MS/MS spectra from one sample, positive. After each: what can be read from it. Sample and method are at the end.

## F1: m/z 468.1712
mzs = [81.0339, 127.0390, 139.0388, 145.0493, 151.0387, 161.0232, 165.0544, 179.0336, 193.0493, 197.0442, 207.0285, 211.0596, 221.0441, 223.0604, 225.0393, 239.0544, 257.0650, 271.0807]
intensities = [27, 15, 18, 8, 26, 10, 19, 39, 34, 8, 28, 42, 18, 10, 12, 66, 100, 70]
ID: Composition C18H30NO13+; not identified further. Confidence 1.00. Eluted at 2.0 min.
Annotated peaks: 271.0807 C12H15O7+; 257.0650 C11H13O7+; 239.0544 C11H11O6+; 225.0393 C10H9O6+; 223.0604 C11H11O5+; 221.0441 C11H9O5+; 211.0596 C10H11O5+; 207.0285 C10H7O5+; 197.0442 C9H9O5+; 193.0493 C10H9O4+; 179.0336 C9H7O4+; 165.0544 C9H9O3+; 161.0232 C9H5O3+; 151.0387 C8H7O3+; 145.0493 C6H9O4+; 139.0388 C7H7O3+; 127.0390 C6H7O3+; 81.0339 C5H5O+

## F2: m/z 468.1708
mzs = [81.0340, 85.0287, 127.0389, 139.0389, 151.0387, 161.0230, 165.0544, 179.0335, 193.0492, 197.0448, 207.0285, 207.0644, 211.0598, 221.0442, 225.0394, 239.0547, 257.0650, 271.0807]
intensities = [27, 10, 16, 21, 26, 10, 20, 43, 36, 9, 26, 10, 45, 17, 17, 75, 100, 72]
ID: Composition C18H30NO13+; not identified further. Confidence 1.00. Eluted at 2.5 min.
Annotated peaks: 271.0807 C12H15O7+; 257.0650 C11H13O7+; 239.0547 C11H11O6+; 225.0394 C10H9O6+; 221.0442 C11H9O5+; 211.0598 C10H11O5+; 207.0644 C11H11O4+; 207.0285 C10H7O5+; 197.0448 C9H9O5+; 193.0492 C10H9O4+; 179.0335 C9H7O4+; 165.0544 C9H9O3+; 161.0230 C9H5O3+; 151.0387 C8H7O3+; 139.0389 C7H7O3+; 127.0389 C6H7O3+; 85.0287 C4H5O2+; 81.0340 C5H5O+

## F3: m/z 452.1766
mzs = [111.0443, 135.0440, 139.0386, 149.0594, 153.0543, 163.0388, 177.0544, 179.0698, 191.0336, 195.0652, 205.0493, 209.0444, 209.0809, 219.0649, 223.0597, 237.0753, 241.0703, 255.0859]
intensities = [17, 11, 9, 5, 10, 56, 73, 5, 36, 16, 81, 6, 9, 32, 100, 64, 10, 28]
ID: Likely formula C18H26O12 ([M+NH4]+, ion C18H30NO12+). Confidence 1.00. Eluted at 3.3 min.
Annotated peaks: 255.0859 C12H15O6+; 241.0703 C11H13O6+; 237.0753 C12H13O5+; 223.0597 C11H11O5+; 219.0649 C12H11O4+; 209.0809 C11H13O4+; 209.0444 C10H9O5+; 205.0493 C11H9O4+; 195.0652 C10H11O4+; 191.0336 C10H7O4+; 179.0698 C10H11O3+; 177.0544 C10H9O3+; 163.0388 C9H7O3+; 153.0543 C8H9O3+; 149.0594 C9H9O2+; 139.0386 C7H7O3+; 135.0440 C8H7O2+; 111.0443 C6H7O2+
Possible structures for C18H26O12 [M+NH4]+ (probability): COC(=O)C1=COC(OC2OC(CO)C(O)C(O)C2O)C2C1C=CC2(O)C(O)OC (in silico) 11%; COC(=O)C1=COC(OC2OC(CO)C(O)C(O)C2O)C2C(C(=O)OC)CC(O)C12 6%; something else 83%

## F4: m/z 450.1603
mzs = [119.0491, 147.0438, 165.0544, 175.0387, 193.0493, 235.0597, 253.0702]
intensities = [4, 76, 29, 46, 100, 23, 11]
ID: Putatively Asperulosidic acid (C18H24O12, [M+NH4]+): CC(=O)OCC1=CC(O)C2C(C(=O)O)=COC(OC3OC(CO)C(O)C(O)C3O)C12 Stereochemistry is not determined. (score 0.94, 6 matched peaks). Eluted at 3.3 min.
Annotated peaks: 253.0702 C12H13O6+; 235.0597 C12H11O5+; 193.0493 C10H9O4+; 175.0387 C10H7O3+; 165.0544 C9H9O3+; 147.0438 C9H7O2+

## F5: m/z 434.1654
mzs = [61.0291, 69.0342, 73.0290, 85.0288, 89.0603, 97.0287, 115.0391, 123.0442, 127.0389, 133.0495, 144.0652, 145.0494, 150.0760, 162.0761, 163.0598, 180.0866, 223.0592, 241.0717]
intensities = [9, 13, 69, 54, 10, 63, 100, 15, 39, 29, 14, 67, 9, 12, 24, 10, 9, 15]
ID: Likely formula C18H24O11 ([M+NH4]+, ion C18H28NO11+). Likely class: Organooxygen compounds. Confidence 0.99. Eluted at 3.9 min.
Annotated peaks: 223.0592 C11H11O5+; 180.0866 C6H14NO5+; 163.0598 C6H11O5+; 162.0761 C6H12NO4+; 150.0760 C5H12NO4+; 145.0494 C6H9O4+; 133.0495 C5H9O4+; 127.0389 C6H7O3+; 123.0442 C7H7O2+; 115.0391 C5H7O3+; 97.0287 C5H5O2+; 89.0603 C4H9O2+; 85.0288 C4H5O2+; 73.0290 C3H5O2+; 69.0342 C4H5O+; 61.0291 C2H5O2+
Possible structures for C18H24O11 [M+NH4]+ (probability): O=C(OC1OC(COC2OCC(O)C(O)C2O)C(O)C(O)C1O)c1ccccc1 49%; Paeonicluside, O=Cc1ccccc1OC1OC(COC2OCC(O)C(O)C2O)C(O)C(O)C1O 7%; something else 44%

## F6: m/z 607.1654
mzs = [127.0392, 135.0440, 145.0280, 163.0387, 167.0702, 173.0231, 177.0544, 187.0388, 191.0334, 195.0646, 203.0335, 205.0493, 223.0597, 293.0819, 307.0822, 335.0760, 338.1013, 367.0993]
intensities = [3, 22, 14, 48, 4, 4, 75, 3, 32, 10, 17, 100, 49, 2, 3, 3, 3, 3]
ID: Composition C28H31O15+; not identified further. Confidence 0.98. Eluted at 3.9 min.
Annotated peaks: 223.0597 C11H11O5+; 205.0493 C11H9O4+; 203.0335 C11H7O4+; 195.0646 C10H11O4+; 191.0334 C10H7O4+; 177.0544 C10H9O3+; 167.0702 C9H11O3+; 163.0387 C9H7O3+; 145.0280 C9H5O2+; 135.0440 C8H7O2+

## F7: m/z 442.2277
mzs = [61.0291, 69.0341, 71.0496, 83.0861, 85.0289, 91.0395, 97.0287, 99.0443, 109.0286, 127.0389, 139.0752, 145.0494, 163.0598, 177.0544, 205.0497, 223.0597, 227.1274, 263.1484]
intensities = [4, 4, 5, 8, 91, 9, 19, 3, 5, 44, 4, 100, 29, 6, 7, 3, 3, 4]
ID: Likely formula C18H32O11 ([M+NH4]+, ion C18H36NO11+). Confidence 0.98. Eluted at 3.9 min.
Annotated peaks: 263.1484 C12H23O6+; 205.0497 C11H9O4+; 177.0544 C10H9O3+; 163.0598 C6H11O5+; 145.0494 C6H9O4+; 139.0752 C8H11O2+; 127.0389 C6H7O3+; 109.0286 C6H5O2+; 97.0287 C5H5O2+; 91.0395 C3H7O3+; 85.0289 C4H5O2+; 83.0861 C6H11+; 71.0496 C4H7O+

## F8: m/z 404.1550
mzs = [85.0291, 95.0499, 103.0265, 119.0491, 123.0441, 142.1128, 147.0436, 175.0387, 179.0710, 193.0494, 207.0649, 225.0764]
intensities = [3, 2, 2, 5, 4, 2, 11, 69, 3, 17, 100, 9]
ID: Likely formula C17H22O10 ([M+NH4]+, ion C17H26NO10+). Confidence 0.96. Eluted at 4.0 min.
Annotated peaks: 225.0764 C11H13O5+; 207.0649 C11H11O4+; 193.0494 C10H9O4+; 175.0387 C10H7O3+; 147.0436 C9H7O2+; 123.0441 C7H7O2+; 119.0491 C8H7O+
Possible structures for C17H22O10 [M+NH4]+ (probability): Sinapic acid O-glucoside, COc1cc(C=CC(=O)O)cc(OC)c1OC1OC(CO)C(O)C(O)C1O 44%; Sinapoylhexoside, COc1cc(C=CC(=O)OC2OC(CO)C(O)C(O)C2O)cc(OC)c1O 40%; something else 16%

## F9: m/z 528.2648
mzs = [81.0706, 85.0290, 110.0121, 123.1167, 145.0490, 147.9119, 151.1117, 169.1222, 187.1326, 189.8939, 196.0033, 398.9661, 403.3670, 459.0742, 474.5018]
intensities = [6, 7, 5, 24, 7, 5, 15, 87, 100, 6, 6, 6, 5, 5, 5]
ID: Likely formula C22H38O13 ([M+NH4]+, ion C22H42NO13+). Confidence 0.98. Eluted at 4.0 min.
Annotated peaks: 187.1326 C10H19O3+; 169.1222 C10H17O2+; 151.1117 C10H15O+; 145.0490 C6H9O4+; 123.1167 C9H15+; 85.0290 C4H5O2+; 81.0706 C6H9+

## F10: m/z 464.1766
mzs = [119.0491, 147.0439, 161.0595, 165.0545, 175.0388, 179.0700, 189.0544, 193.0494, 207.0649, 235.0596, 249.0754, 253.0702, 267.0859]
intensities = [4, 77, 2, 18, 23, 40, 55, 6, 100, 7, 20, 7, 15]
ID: Likely formula C19H26O12 ([M+NH4]+, ion C19H30NO12+). Confidence 0.96. Eluted at 4.1 min.
Annotated peaks: 267.0859 C13H15O6+; 253.0702 C12H13O6+; 249.0754 C13H13O5+; 235.0596 C12H11O5+; 207.0649 C11H11O4+; 193.0494 C10H9O4+; 189.0544 C11H9O3+; 179.0700 C10H11O3+; 175.0388 C10H7O3+; 165.0545 C9H9O3+; 147.0439 C9H7O2+
Possible structures for C19H26O12 [M+NH4]+ (probability): Daphylloside, COC(=O)C1=COC(OC2OC(CO)C(O)C(O)C2O)C2C(COC(C)=O)=CC(O)C12 34%; something else 66%

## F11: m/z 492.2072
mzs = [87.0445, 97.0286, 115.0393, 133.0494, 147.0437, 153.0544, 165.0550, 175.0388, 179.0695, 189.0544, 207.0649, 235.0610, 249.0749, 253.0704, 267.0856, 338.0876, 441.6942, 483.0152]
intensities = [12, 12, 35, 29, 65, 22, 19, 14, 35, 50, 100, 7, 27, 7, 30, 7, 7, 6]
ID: Likely formula C21H30O12 ([M+NH4]+, ion C21H34NO12+). Confidence 0.97. Eluted at 4.1 min.
Annotated peaks: 267.0856 C13H15O6+; 253.0704 C12H13O6+; 249.0749 C13H13O5+; 235.0610 C12H11O5+; 207.0649 C11H11O4+; 189.0544 C11H9O3+; 179.0695 C10H11O3+; 175.0388 C10H7O3+; 165.0550 C9H9O3+; 153.0544 C8H9O3+; 147.0437 C9H7O2+; 133.0494 C5H9O4+; 115.0393 C5H7O3+; 97.0286 C5H5O2+; 87.0445 C4H7O2+
Possible structures for C21H30O12 [M+NH4]+ (probability): CCCC(=O)OCC1=CC(O)C2C(C(=O)OC)=COC(OC3OC(CO)C(O)C(O)C3O)C12 16%; something else 84%

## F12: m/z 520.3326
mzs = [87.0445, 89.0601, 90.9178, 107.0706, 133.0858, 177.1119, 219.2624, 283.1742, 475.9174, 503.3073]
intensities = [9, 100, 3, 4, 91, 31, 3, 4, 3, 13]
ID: Neutral formula C22H46O12 ([M+NH4]+); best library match undecaethylene glycol, SMILES OCCOCCOCCOCCOCCOCCOCCOCCOCCOCCOCCO. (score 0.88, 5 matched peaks). Eluted at 4.1 min.
Annotated peaks: 503.3073 C22H47O12+ loss of NH3; 177.1119 C8H17O4+ (*CCOCCOCCOCCO); 133.0858 C6H13O3+ (*CCOCCOCCO); 89.0601 C4H9O2+ (*CCOCCO); 87.0445 C4H7O2+

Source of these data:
Source: Morinda citrifolia
Mass spectrometer: Orbitrap Fusion
Material: flower
Setting: botanical garden, adult live plants
Project: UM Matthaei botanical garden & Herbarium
Keywords: Plant peptides
